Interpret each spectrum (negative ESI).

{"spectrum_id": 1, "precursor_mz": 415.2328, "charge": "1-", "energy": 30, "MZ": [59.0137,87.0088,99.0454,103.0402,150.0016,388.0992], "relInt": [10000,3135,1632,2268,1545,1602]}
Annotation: The ion is C21H35O8-. Observed at 1.0 min.
Assigned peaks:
59.0137 C2H3O2-
87.0088 C3H3O3-
99.0454 C5H7O2-
103.0402 C4H7O3-

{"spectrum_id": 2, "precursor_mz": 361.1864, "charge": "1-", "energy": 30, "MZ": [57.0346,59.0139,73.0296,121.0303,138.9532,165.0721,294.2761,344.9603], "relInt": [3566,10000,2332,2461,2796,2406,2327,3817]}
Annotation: The ion is C17H29O8-. Observed at 1.0 min.
Assigned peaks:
57.0346 C3H5O-
59.0139 C2H3O2-
73.0296 C3H5O2-
121.0303 C7H5O2-

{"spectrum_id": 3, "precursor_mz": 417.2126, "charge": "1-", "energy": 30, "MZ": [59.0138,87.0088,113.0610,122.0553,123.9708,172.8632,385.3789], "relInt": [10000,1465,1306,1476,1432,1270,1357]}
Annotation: The ion is C20H33O9-. Observed at 1.0 min.
Assigned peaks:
59.0138 C2H3O2-
87.0088 C3H3O3-
113.0610 C6H9O2-

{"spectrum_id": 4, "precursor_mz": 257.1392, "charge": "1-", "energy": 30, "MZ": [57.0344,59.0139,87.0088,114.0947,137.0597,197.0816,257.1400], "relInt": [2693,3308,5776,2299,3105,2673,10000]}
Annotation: The ion is C13H21O5-. Observed at 1.0 min.
Assigned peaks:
57.0344 C3H5O-
59.0139 C2H3O2-
87.0088 C3H3O3-
197.0816 C10H13O4- (loss of C3H8O)
257.1400 C13H21O5- precursor

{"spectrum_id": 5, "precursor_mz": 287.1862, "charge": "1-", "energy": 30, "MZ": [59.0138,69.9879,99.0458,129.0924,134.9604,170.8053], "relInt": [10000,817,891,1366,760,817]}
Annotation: The ion is C15H27O5-. Observed at 1.0 min.
Assigned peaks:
59.0138 C2H3O2-
99.0458 C5H7O2-
129.0924 C7H13O2-

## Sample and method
Sample origin: Caenorhabditis elegans
Instrument: Thermo Orbitrap ID-X Tribrid
Study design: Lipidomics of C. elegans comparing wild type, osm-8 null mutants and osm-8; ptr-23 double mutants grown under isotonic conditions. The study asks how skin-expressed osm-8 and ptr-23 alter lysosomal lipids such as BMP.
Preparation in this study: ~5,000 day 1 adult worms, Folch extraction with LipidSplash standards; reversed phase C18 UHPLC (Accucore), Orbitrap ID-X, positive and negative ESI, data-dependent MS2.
This injection: genotype: osm-8(dr170) mutant; medium: NGM plates with OP50, 51 mM NaCl; method: negative mode lipidomics, C18; time: day 1 adult; material: whole worms (day 1 adults)
Data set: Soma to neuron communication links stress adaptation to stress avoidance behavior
